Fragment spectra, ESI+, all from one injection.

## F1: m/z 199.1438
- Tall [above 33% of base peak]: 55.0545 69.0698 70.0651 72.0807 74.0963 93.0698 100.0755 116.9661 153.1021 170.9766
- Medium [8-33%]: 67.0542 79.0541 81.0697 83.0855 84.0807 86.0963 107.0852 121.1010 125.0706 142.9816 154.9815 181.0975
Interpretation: Composition C10H19N2O2+; not identified further. Estimated probability 0.99. tR 0.8 min.
Assigned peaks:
55.0545: C4H7+
67.0542: C5H7+
69.0698: C5H9+
70.0651: C4H8N+
72.0807: C4H10N+
74.0963: C4H12N+
79.0541: C6H7+
81.0697: C6H9+
83.0855: C6H11+
84.0807: C5H10N+
86.0963: C5H12N+
93.0698: C7H9+
100.0755: C5H10NO+
107.0852: C8H11+
121.1010: C9H13+
125.0706: C6H9N2O+
153.1021: C8H13N2O+

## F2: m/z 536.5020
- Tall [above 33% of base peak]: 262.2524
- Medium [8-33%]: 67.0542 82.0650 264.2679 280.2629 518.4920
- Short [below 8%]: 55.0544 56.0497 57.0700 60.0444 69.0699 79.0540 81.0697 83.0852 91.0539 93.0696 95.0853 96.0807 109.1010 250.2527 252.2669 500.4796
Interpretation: Likely formula C34H65NO3 ([M+H]+, ion C34H66NO3+). Class: Sphingolipids. Estimated probability 0.99. tR 3.8 min.
Assigned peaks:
55.0544: C4H7+
56.0497: C3H6N+
67.0542: C5H7+
69.0699: C5H9+
79.0540: C6H7+
81.0697: C6H9+
82.0650: C5H8N+
93.0696: C7H9+
95.0853: C7H11+
96.0807: C6H10N+
250.2527: C17H32N+
262.2524: C18H32N+
264.2679: C18H34N+
280.2629: C18H34NO+
518.4920: C34H64NO2+

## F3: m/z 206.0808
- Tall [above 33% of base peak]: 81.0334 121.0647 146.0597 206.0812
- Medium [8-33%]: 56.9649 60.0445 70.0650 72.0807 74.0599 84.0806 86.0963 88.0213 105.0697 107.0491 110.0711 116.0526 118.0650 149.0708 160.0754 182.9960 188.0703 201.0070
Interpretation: Composition C11H12NO3+; not identified further. Estimated probability 1.00. tR 0.8 min.
Assigned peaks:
60.0445: C2H6NO+
70.0650: C4H8N+
74.0599: C3H8NO+
81.0334: C5H5O+
105.0697: C8H9+
107.0491: C7H7O+
118.0650: C8H8N+
121.0647: C8H9O+
146.0597: C9H8NO+
160.0754: C10H10NO+
188.0703: C11H10NO2+
206.0812: C11H12NO3+ (precursor)

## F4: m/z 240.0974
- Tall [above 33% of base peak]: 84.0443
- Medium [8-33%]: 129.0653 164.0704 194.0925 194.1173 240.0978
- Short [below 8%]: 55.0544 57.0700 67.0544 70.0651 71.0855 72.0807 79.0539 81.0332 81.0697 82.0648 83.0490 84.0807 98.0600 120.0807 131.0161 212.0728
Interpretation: Best ion formula, uncertain: C10H14N3O4+. Estimated probability 0.54. tR 6.1 min.
Possible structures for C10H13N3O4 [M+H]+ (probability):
N-(2,6-dioxopiperidin-3-yl)-5-oxopyrrolidine-2-carboxamide, O=C1CCC(NC(=O)C2CCC(=O)N2)C(=O)N1, p=26%
other, p=74%
Assigned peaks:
55.0544: C4H7+
57.0700: C4H9+
67.0544: C5H7+
70.0651: C4H8N+
71.0855: C5H11+
72.0807: C4H10N+
79.0539: C6H7+
81.0332: C5H5O+
81.0697: C6H9+
82.0648: C5H8N+
83.0490: C5H7O+
84.0443: C4H6NO+
84.0807: C5H10N+
98.0600: C5H8NO+
120.0807: C8H10N+
129.0653: C5H9N2O2+
164.0704: C9H10NO2+
194.0925: C9H12N3O2+
240.0978: C10H14N3O4+ (precursor)

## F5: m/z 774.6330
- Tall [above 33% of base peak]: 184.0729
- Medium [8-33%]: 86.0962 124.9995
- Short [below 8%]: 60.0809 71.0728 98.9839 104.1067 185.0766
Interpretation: Lipid: PC O-36:1 (C44H88NO7P, [M+H]+). tR 3.3 min.
Assigned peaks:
60.0809: C3H10N+
86.0962: C5H12N+
124.9995: C2H6O4P+
184.0729: C5H15NO4P+

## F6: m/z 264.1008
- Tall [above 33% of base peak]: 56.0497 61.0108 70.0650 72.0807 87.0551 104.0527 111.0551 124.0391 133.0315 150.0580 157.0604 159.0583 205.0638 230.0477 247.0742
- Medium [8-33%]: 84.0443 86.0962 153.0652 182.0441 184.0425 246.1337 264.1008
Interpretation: Likely formula C9H17N3O4S ([M+H]+, ion C9H18N3O4S+). Estimated probability 0.98. tR 0.4 min.
Possible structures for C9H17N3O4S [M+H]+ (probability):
Asn-Met, CSCCC(NC(=O)C(N)CC(N)=O)C(=O)O, p=47%
other, p=53%
Assigned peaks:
56.0497: C3H6N+
61.0108: C2H5S+
70.0650: C4H8N+
72.0807: C4H10N+
84.0443: C4H6NO+
86.0962: C5H12N+
87.0551: C3H7N2O+
104.0527: C4H10NS+
111.0551: C5H7N2O+
124.0391: C6H6NO2+
133.0315: C5H9O2S+
150.0580: C5H12NO2S+
153.0652: C7H9N2O2+
157.0604: C6H9N2O3+
159.0583: C6H11N2OS+
184.0425: C8H10NO2S+
205.0638: C7H13N2O3S+
247.0742: C9H15N2O4S+
264.1008: C9H18N3O4S+ (precursor)

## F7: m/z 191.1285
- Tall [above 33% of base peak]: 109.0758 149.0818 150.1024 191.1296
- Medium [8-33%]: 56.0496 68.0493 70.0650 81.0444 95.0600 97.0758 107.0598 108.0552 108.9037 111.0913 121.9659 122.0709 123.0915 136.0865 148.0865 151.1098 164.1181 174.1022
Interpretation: Composition C10H15N4+; not identified further. Estimated probability 0.99. tR 4.8 min.
Assigned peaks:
56.0496: C3H6N+
68.0493: C4H6N+
70.0650: C4H8N+
81.0444: C4H5N2+
95.0600: C5H7N2+
97.0758: C5H9N2+
107.0598: C6H7N2+
108.0552: C5H6N3+
109.0758: C6H9N2+
111.0913: C6H11N2+
122.0709: C6H8N3+
123.0915: C7H11N2+
136.0865: C7H10N3+
148.0865: C8H10N3+
149.0818: C7H9N4+
150.1024: C8H12N3+
151.1098: C8H13N3+•
164.1181: C9H14N3+
174.1022: C10H12N3+
191.1296: C10H15N4+ (precursor)

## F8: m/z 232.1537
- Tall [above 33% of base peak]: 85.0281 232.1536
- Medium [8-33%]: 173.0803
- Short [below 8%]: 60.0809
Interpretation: Composition C11H22NO4+; not identified further. Estimated probability 1.00. tR 0.9 min.
Assigned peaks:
60.0809: C3H10N+
85.0281: C4H5O2+
173.0803: C8H13O4+
232.1536: C11H22NO4+ (precursor)

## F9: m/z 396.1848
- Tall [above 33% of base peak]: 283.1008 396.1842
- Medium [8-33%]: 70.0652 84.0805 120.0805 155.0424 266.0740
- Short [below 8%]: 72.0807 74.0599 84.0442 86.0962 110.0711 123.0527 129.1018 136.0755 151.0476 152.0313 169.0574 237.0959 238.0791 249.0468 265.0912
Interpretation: Likely formula C15H27N5O6 ([M+Na]+, ion C15H27N5NaO6+). Estimated probability 0.92. tR 1.0 min.
Assigned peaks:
70.0652: C4H8N+
72.0807: C4H10N+
74.0599: C3H8NO+
84.0442: C4H6NO+
84.0805: C5H10N+
86.0962: C5H12N+
110.0711: C5H8N3+
120.0805: C8H10N+
123.0527: C4H8N2NaO+
136.0755: C8H10NO+
151.0476: C5H8N2NaO2+
155.0424: C4H8N2NaO3+
169.0574: C5H10N2NaO3+
237.0959: C8H14N4NaO3+
238.0791: C8H13N3NaO4+
266.0740: C9H13N3NaO5+
283.1008: C9H16N4NaO5+
396.1842: C15H27N5NaO6+ (precursor)

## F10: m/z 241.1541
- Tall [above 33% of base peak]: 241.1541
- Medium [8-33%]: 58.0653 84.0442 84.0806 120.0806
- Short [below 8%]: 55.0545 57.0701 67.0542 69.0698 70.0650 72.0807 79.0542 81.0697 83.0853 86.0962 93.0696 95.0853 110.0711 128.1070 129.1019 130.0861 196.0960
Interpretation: Best ion formula, uncertain: C12H21N2O3+. Estimated probability 0.69. tR 0.6 min.
Assigned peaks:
55.0545: C4H7+
57.0701: C4H9+
58.0653: C3H8N+
67.0542: C5H7+
69.0698: C5H9+
70.0650: C4H8N+
72.0807: C4H10N+
79.0542: C6H7+
81.0697: C6H9+
83.0853: C6H11+
84.0442: C4H6NO+
84.0806: C5H10N+
86.0962: C5H12N+
93.0696: C7H9+
95.0853: C7H11+
120.0806: C8H10N+
128.1070: C7H14NO+
129.1019: C6H13N2O+
130.0861: C6H12NO2+
196.0960: C10H14NO3+
241.1541: C12H21N2O3+ (precursor)

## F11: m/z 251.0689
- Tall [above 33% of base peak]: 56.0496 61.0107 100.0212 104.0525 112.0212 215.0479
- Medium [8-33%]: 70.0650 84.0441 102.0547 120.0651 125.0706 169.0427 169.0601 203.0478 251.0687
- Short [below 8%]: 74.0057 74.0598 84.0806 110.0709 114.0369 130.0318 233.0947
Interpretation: Composition C8H15N2O5S+; not identified further. Class: Carboxylic acids and derivatives. Estimated probability 0.97. tR 0.3 min.
Assigned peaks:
56.0496: C3H6N+
61.0107: C2H5S+
70.0650: C4H8N+
74.0057: C2H4NS+
74.0598: C3H8NO+
84.0441: C4H6NO+
84.0806: C5H10N+
100.0212: C4H6NS+
102.0547: C4H8NO2+
104.0525: C4H10NS+
112.0212: C5H6NS+
114.0369: C5H8NS+
120.0651: C4H10NO3+
125.0706: C6H9N2O+
130.0318: C5H8NOS+
169.0427: C7H9N2OS+
169.0601: C7H9N2O3+
203.0478: C7H11N2O3S+
215.0479: C8H11N2O3S+
251.0687: C8H15N2O5S+ (precursor)

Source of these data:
Acquired on: Q Exactive
Preparation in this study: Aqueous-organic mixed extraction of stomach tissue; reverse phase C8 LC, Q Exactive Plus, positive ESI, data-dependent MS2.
Run details: run type: pooled QC; method: C8 reverse phase, positive ESI, Q Exactive Plus, ddMS2
Title: Mice GIMap Stomach Positive
